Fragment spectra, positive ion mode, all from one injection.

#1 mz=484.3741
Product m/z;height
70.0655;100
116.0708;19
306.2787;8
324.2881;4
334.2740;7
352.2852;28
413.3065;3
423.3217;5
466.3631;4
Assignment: Tentative composition C26H50N3O5+. (p = 0.76). Eluted at 316 s.
Peaks:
  70.0655: C4H8N+
  116.0708: C5H10NO2+
  306.2787: C20H36NO+
  334.2740: C21H36NO2+
  352.2852: C21H38NO3+
  423.3217: C24H43N2O4+

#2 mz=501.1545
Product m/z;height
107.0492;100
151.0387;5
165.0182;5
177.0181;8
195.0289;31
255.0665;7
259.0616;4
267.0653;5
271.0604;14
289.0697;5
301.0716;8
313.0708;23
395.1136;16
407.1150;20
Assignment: C29H25O8+; most likely C29H24O8 as [M+H]+. No structure assigned. Class: Diarylheptanoids. (p = 0.96). Eluted at 317 s.
Peaks:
  107.0492: C7H7O+
  151.0387: C8H7O3+
  165.0182: C8H5O4+
  177.0181: C9H5O4+
  195.0289: C9H7O5+
  267.0653: C16H11O4+
  271.0604: C15H11O5+
  301.0716: C16H13O6+
  313.0708: C17H13O6+
  395.1136: C22H19O7+
Possible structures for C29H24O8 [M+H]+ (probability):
  0.13 gericudranin D, O=C1c2c(O)c(Cc3ccc(O)cc3)c(O)c(Cc3ccc(O)cc3)c2OC(c2ccc(O)cc2)C1O
  0.87 none of these

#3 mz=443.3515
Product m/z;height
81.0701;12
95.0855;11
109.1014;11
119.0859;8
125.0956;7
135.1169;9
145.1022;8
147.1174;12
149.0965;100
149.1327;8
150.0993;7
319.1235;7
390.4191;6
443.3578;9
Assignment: Ion formula C29H47O3+; adduct and structure open. (p = 1.00). Eluted at 319 s.
Peaks:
  81.0701: C6H9+
  95.0855: C7H11+
  109.1014: C8H13+
  119.0859: C9H11+
  125.0956: C8H13O+
  135.1169: C10H15+
  145.1022: C11H13+
  147.1174: C11H15+
  149.0965: C10H13O+
  149.1327: C11H17+
Possible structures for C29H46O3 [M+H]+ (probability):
  0.18 7-Oxocholesteryl acetate, CC(=O)OC1CCC2(C)C(=CC(=O)C3C2CCC2(C)C(C(C)CCCC(C)C)CCC32)C1
  0.04 CC(C)=CCCC(C)=CCCC(C)=CCCC(C)(O)CCc1c(C)c(O)c(C)c(C)c1O
  0.03 4beta-methylzymosterol-4alpha-carboxylate, CC(C)=CCCC(C)C1CCC2C3=C(CCC21C)C1(C)CCC(O)C(C)(C(=O)O)C1CC3
  0.75 none of these

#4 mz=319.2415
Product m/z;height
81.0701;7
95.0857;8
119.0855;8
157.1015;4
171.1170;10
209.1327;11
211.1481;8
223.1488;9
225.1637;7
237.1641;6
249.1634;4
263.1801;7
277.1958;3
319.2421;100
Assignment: Ion formula C24H31+; adduct and structure open. (p = 0.92). Eluted at 325 s.
Peaks:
  81.0701: C6H9+
  95.0857: C7H11+
  119.0855: C9H11+
  157.1015: C12H13+
  171.1170: C13H15+
  209.1327: C16H17+
  211.1481: C16H19+
  223.1488: C17H19+
  225.1637: C17H21+
  237.1641: C18H21+
  249.1634: C19H21+
  263.1801: C20H23+
  277.1958: C21H25+
  319.2421: C24H31+ precursor

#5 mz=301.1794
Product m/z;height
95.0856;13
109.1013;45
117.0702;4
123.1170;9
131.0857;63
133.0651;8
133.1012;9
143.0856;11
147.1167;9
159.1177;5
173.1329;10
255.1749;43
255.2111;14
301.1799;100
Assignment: Ion formula C19H25O3+; adduct and structure open. Class: Prenol lipids. (p = 1.00). Eluted at 327 s.
Peaks:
  95.0856: C7H11+
  109.1013: C8H13+
  117.0702: C9H9+
  123.1170: C9H15+
  131.0857: C10H11+
  133.0651: C9H9O+
  133.1012: C10H13+
  143.0856: C11H11+
  147.1167: C11H15+
  159.1177: C12H15+
  173.1329: C13H17+
  255.1749: C18H23O+
  301.1799: C19H25O3+ precursor

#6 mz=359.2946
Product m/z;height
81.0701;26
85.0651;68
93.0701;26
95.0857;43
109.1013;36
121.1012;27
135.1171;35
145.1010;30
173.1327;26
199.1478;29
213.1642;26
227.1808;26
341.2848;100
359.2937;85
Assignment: Ion formula C24H39O2+; adduct and structure open. Class: Steroids and steroid derivatives. (p = 1.00). Eluted at 332 s.
Peaks:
  81.0701: C6H9+
  85.0651: C5H9O+
  93.0701: C7H9+
  95.0857: C7H11+
  109.1013: C8H13+
  121.1012: C9H13+
  135.1171: C10H15+
  145.1010: C11H13+
  173.1327: C13H17+
  199.1478: C15H19+
  213.1642: C16H21+
  341.2848: C24H37O+
  359.2937: C24H39O2+ precursor

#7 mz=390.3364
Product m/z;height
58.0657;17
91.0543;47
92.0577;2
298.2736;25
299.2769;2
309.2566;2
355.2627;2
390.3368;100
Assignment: C25H44NO2+; most likely C25H44NO2 as [M]+. No structure assigned. Class: Benzene and substituted derivatives. (p = 0.96). Eluted at 333 s.
Peaks:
  58.0657: C3H8N+
  91.0543: C7H7+
  298.2736: C18H36NO2+
  390.3368: C25H44NO2+ precursor
Possible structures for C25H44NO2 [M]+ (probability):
  0.20 C[N+](C)(CCCCCCCCCCCCCCCC(=O)O)Cc1ccccc1 (in silico)
  0.03 COC(=O)CCCCCCCCCCCCCC[N+](C)(C)Cc1ccccc1 (in silico)
  0.77 none of these

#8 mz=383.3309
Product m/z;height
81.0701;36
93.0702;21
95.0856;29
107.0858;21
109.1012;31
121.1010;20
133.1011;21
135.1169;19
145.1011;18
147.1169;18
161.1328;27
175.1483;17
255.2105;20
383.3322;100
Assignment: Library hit: 24-oxocholesterol (LMST01010133); C27H44O2; [M+H-H2O]+; CC(C)C(=O)CCC(C)C1CCC2C3CC=C4CC(O)CCC4(C)C3CCC12C. Belongs to Steroids and steroid derivatives. Eluted at 337 s.
Peaks:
  81.0701: C6H9+
  93.0702: C7H9+
  95.0856: C7H11+
  107.0858: C8H11+
  109.1012: C8H13+
  121.1010: C9H13+
  133.1011: C10H13+
  135.1169: C10H15+
  145.1011: C11H13+
  147.1169: C11H15+
  161.1328: C12H17+
  175.1483: C13H19+
  255.2105: C19H27+
  383.3322: C27H43O+ precursor

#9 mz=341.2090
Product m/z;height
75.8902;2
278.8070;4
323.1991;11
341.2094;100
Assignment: Ion formula C20H30NaO3+; adduct and structure open. Class: Prenol lipids. (p = 0.91). Eluted at 339 s.
Peaks:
  323.1991: C20H28NaO2+
  341.2094: C20H30NaO3+ precursor
Possible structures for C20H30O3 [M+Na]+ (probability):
  0.12 (Ent-7alpha)-7-Hydroxy-8(14),15-pimaradien-19-oic acid, C=CC1(C)C=C2C(O)CC3C(C)(C(=O)O)CCCC3(C)C2CC1
  0.03 abieta-8,11,13-triene-7,15,18-triol, CC(C)(O)c1ccc2c(c1)C(O)CC1C(C)(CO)CCCC21C
  0.85 none of these

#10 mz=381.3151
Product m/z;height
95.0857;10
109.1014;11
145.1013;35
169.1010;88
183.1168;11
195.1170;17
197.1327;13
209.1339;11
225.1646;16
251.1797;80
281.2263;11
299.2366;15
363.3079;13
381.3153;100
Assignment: Ion formula C27H41O+; adduct and structure open. (p = 0.99). Eluted at 340 s.
Peaks:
  95.0857: C7H11+
  109.1014: C8H13+
  145.1013: C11H13+
  169.1010: C13H13+
  183.1168: C14H15+
  195.1170: C15H15+
  197.1327: C15H17+
  225.1646: C17H21+
  251.1797: C19H23+
  281.2263: C21H29+
  299.2366: C21H31O+
  381.3153: C27H41O+ precursor

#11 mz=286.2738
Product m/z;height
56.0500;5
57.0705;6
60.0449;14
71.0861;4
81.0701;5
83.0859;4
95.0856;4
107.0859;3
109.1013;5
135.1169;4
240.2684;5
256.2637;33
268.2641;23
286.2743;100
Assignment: Ion formula C17H36NO2+; adduct and structure open. (p = 1.00). Eluted at 349 s.
Peaks:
  56.0500: C3H6N+
  57.0705: C4H9+
  60.0449: C2H6NO+
  71.0861: C5H11+
  81.0701: C6H9+
  83.0859: C6H11+
  95.0856: C7H11+
  107.0859: C8H11+
  109.1013: C8H13+
  135.1169: C10H15+
  240.2684: C16H34N+
  256.2637: C16H34NO+
  268.2641: C17H34NO+
  286.2743: C17H36NO2+ precursor

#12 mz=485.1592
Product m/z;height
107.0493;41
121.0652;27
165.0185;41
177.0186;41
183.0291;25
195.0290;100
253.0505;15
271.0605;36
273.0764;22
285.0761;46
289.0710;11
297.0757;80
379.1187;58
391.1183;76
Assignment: C29H25O7+; most likely C29H24O7 as [M+H]+. No structure assigned. Class: Diarylheptanoids. (p = 1.00). Eluted at 349 s.
Peaks:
  107.0493: C7H7O+
  121.0652: C8H9O+
  165.0185: C8H5O4+
  177.0186: C9H5O4+
  183.0291: C8H7O5+
  195.0290: C9H7O5+
  253.0505: C15H9O4+
  271.0605: C15H11O5+
  273.0764: C15H13O5+
  285.0761: C16H13O5+
  289.0710: C15H13O6+
  297.0757: C17H13O5+
  379.1187: C22H19O6+
  391.1183: C23H19O6+

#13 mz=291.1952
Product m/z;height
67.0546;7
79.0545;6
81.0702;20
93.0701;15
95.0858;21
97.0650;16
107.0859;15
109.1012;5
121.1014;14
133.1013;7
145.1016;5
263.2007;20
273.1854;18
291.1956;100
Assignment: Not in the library, but it fragments like FA 18:4 offset by +13.9793 = +O -H2. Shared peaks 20, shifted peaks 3. Likely C18H26O3, observed as [M+H]+. Treat the relationship as a lead only. Eluted at 350 s.
Peaks:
  67.0546: C5H7+
  79.0545: C6H7+
  81.0702: C6H9+
  93.0701: C7H9+
  95.0858: C7H11+
  97.0650: C6H9O+
  107.0859: C8H11+
  109.1012: C8H13+
  121.1014: C9H13+
  133.1013: C10H13+
  145.1016: C11H13+
  273.1854: C18H25O2+
  291.1956: C18H27O3+ precursor

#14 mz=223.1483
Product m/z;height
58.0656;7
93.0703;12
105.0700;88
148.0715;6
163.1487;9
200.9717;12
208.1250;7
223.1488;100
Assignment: Tentative composition C17H19+. (p = 0.71). Eluted at 350 s.
Peaks:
  93.0703: C7H9+
  105.0700: C8H9+
  223.1488: C17H19+ precursor

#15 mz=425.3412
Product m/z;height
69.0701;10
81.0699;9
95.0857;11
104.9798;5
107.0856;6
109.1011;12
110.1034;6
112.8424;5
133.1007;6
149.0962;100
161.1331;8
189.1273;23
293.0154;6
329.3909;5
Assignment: Ion formula C29H45O2+; adduct and structure open. Class: Prenol lipids. (p = 1.00). Eluted at 351 s.
Peaks:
  69.0701: C5H9+
  81.0699: C6H9+
  95.0857: C7H11+
  107.0856: C8H11+
  109.1011: C8H13+
  133.1007: C10H13+
  149.0962: C10H13O+
  161.1331: C12H17+
  189.1273: C13H17O+

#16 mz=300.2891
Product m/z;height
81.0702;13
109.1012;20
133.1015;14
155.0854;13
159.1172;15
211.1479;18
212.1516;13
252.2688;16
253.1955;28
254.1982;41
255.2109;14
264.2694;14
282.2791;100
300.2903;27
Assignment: Ion formula C18H38NO2+; adduct and structure open. (p = 0.99). Eluted at 352 s.
Peaks:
  81.0702: C6H9+
  109.1012: C8H13+
  133.1015: C10H13+
  252.2688: C17H34N+
  264.2694: C18H34N+
  282.2791: C18H36NO+
  300.2903: C18H38NO2+ precursor

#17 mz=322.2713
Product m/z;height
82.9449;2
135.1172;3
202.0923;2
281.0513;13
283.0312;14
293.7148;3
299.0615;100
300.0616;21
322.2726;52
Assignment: Unknown. Eluted at 352 s.

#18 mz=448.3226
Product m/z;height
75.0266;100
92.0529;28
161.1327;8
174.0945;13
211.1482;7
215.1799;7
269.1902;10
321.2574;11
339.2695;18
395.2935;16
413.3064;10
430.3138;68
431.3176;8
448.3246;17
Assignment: Level 3: related to the [M+H-H2O]+ ion of Met-DCA, CSCCC(NC(=O)CCC(C)C1CCC2C3CCC4CC(O)CCC4(C)C3CC(O)C12C)C(=O)O, with -C2H2O2 (-58.0055 Da). (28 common, 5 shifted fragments) That gives C27H46NO2S+. Treat the relationship as a lead only. Eluted at 357 s.
Peaks:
  75.0266: C3H7S+
  92.0529: C3H10NS+
  161.1327: C12H17+
  174.0945: C8H16NOS+
  211.1482: C16H19+
  215.1799: C16H23+
  321.2574: C24H33+
  339.2695: C24H35O+
  430.3138: C27H44NOS+
  448.3246: C27H46NO2S+ precursor

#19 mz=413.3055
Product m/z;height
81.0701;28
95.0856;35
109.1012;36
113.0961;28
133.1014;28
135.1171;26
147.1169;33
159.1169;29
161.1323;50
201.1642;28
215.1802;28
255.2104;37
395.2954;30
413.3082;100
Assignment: Not annotated. Eluted at 358 s.

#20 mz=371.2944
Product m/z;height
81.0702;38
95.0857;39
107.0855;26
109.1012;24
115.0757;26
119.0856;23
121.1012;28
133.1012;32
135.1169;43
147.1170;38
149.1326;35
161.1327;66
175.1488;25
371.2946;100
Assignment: Ion formula C25H39O2+; adduct and structure open. Class: Steroids and steroid derivatives. (p = 1.00). Eluted at 362 s.
Peaks:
  81.0702: C6H9+
  95.0857: C7H11+
  107.0855: C8H11+
  109.1012: C8H13+
  115.0757: C6H11O2+
  119.0856: C9H11+
  121.1012: C9H13+
  133.1012: C10H13+
  135.1169: C10H15+
  147.1170: C11H15+
  149.1326: C11H17+
  161.1327: C12H17+
  175.1488: C13H19+
  371.2946: C25H39O2+ precursor

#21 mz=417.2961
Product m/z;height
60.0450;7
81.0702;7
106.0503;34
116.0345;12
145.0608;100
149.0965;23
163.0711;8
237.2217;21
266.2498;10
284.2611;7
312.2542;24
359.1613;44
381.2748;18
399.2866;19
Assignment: C21H41N2O6+; most likely C21H40N2O6 as [M+H]+. No structure assigned. Class: Carboxylic acids and derivatives. (p = 0.94). Eluted at 362 s.
Peaks:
  60.0450: C2H6NO+
  81.0702: C6H9+
  106.0503: C3H8NO3+
  116.0345: C4H6NO3+
  145.0608: C5H9N2O3+
  149.0965: C10H13O+
  163.0711: C5H11N2O4+
  237.2217: C16H29O+
  312.2542: C18H34NO3+
  381.2748: C21H37N2O4+
  399.2866: C21H39N2O5+
Possible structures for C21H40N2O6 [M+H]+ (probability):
  0.15 CCCCCCCCCCCCCC(O)CC(=O)NCC(=O)NC(CO)C(=O)O (in silico)
  0.06 CC(C)CCCCCCCCCCC(O)CC(=O)NCC(=O)NC(CO)C(=O)O (in silico)
  0.79 none of these

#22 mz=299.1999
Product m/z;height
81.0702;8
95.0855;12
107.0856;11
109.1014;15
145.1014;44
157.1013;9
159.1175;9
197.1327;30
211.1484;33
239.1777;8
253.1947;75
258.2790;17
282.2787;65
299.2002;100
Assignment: Ion formula C20H27O2+; adduct and structure open. (p = 1.00). Eluted at 363 s.
Peaks:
  81.0702: C6H9+
  95.0855: C7H11+
  107.0856: C8H11+
  109.1014: C8H13+
  145.1014: C11H13+
  157.1013: C12H13+
  159.1175: C12H15+
  197.1327: C15H17+
  211.1484: C16H19+
  253.1947: C19H25+
  299.2002: C20H27O2+ precursor
Possible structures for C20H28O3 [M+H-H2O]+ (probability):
  0.26 CC(C)(O)c1ccc2c(c1)CCC1C(C)(C(=O)O)CCCC21C
  0.04 CC(C)c1ccc2c(c1)C(O)CC1C(C)(C(=O)O)CCCC21C
  0.70 none of these

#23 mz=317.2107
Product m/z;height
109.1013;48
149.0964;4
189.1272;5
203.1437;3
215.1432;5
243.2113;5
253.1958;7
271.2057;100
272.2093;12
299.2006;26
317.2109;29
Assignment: Ion formula C20H29O3+; adduct and structure open. (p = 1.00). Eluted at 369 s.
Peaks:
  109.1013: C8H13+
  149.0964: C10H13O+
  189.1272: C13H17O+
  215.1432: C15H19O+
  243.2113: C18H27+
  253.1958: C19H25+
  271.2057: C19H27O+
  299.2006: C20H27O2+
  317.2109: C20H29O3+ precursor

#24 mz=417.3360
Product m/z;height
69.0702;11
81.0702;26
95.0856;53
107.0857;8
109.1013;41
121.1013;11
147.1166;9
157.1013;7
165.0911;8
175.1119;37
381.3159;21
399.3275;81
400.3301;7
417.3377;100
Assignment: C27H45O3+; most likely C27H44O3 as [M+H]+. No structure assigned. Class: Steroids and steroid derivatives. (p = 0.77). Eluted at 370 s.
Peaks:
  69.0702: C5H9+
  81.0702: C6H9+
  95.0856: C7H11+
  107.0857: C8H11+
  109.1013: C8H13+
  121.1013: C9H13+
  147.1166: C11H15+
  157.1013: C12H13+
  165.0911: C10H13O2+
  175.1119: C12H15O+
  381.3159: C27H41O+
  399.3275: C27H43O2+
  417.3377: C27H45O3+ precursor
Possible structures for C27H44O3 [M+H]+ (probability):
  0.14 3beta,26-dihydroxycholest-5-en-7-one, CC(CO)CCCC(C)C1CCC2C3C(=O)C=C4CC(O)CCC4(C)C3CCC12C
  0.04 7-keto-25-hydroxycholesterol, CC(CCCC(C)(C)O)C1CCC2C3C(=O)C=C4CC(O)CCC4(C)C3CCC12C
  0.03 CC(CCC(C)(C)O)C1CCC2C3C(=O)C=C4CC(C)(O)CCC4(C)C3CCC12C
  0.79 none of these

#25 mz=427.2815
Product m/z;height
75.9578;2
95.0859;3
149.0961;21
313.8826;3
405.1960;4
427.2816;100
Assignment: methyl (3alpha)-3-hydroxy-12-oxocholan-24-oate, COC(=O)CCC(C)C1CCC2C3CCC4CC(O)CCC4(C)C3CC(=O)C12C or a close isomer (C25H40O4, [M+Na]+). Class: Steroids and steroid derivatives. This ion alone may not settle the call. (p = 0.90). Eluted at 370 s.
Peaks:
  95.0859: C7H11+
  149.0961: C10H13O+
  427.2816: C25H40NaO4+ precursor

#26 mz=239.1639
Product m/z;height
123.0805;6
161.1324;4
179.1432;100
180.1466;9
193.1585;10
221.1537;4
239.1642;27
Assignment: Ion formula C14H23O3+; adduct and structure open. (p = 1.00). Eluted at 374 s.
Peaks:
  123.0805: C8H11O+
  161.1324: C12H17+
  179.1432: C12H19O+
  193.1585: C13H21O+
  239.1642: C14H23O3+ precursor

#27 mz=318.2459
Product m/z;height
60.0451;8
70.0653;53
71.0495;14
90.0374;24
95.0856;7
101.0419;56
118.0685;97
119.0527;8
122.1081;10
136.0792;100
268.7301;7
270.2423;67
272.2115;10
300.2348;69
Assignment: C17H36NO2S+; most likely C17H35NO2S as [M+H]+. No structure assigned. (p = 0.99). Eluted at 380 s.
Peaks:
  60.0451: C2H6NO+
  70.0653: C4H8N+
  71.0495: C4H7O+
  90.0374: C3H8NS+
  95.0856: C7H11+
  101.0419: C5H9S+
  118.0685: C5H12NS+
  119.0527: C5H11OS+
  136.0792: C5H14NOS+
  270.2423: C16H32NO2+
  300.2348: C17H34NOS+
Possible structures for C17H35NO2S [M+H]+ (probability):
  0.23 N-(1-hydroxy-4-methylsulfanylbutan-2-yl)dodecanamide, CCCCCCCCCCCC(=O)NC(CO)CCSC
  0.77 none of these

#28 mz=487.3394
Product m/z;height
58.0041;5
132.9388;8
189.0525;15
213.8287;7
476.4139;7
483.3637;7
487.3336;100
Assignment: No confident match or formula. Eluted at 381 s.

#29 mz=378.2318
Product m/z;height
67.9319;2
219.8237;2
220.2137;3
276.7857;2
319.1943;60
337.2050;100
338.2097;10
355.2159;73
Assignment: Unassigned. Eluted at 391 s.

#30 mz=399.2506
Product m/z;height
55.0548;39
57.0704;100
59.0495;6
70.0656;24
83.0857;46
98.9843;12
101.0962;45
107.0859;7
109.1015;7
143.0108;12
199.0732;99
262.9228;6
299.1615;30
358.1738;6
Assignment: Formula only (level 4): ion C20H35N2O6+; adduct uncertain. Eluted at 391 s.
Peaks:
  55.0548: C4H7+
  57.0704: C4H9+
  59.0495: C3H7O+
  70.0656: C4H8N+
  83.0857: C6H11+
  101.0962: C6H13O+
  107.0859: C8H11+
  109.1015: C8H13+
  299.1615: C14H23N2O5+

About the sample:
Organism or sample type: Rattus norvegicus
MS platform: Q Exactive
Study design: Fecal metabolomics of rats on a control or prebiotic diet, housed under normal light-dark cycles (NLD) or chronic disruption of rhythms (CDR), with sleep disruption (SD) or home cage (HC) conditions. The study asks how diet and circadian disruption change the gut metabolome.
Preparation in this study: Fecal extracts analysed by reversed-phase C18 LC-MS/MS on a Q Exactive in positive mode.
Run details: material: feces; treatment: prebiotic diet; setting: normal light-dark cycle
Title: ONR Primary - Rat - fecal
Keywords: ONR, Stool, metabolomics, sleep, GNPS
Accession: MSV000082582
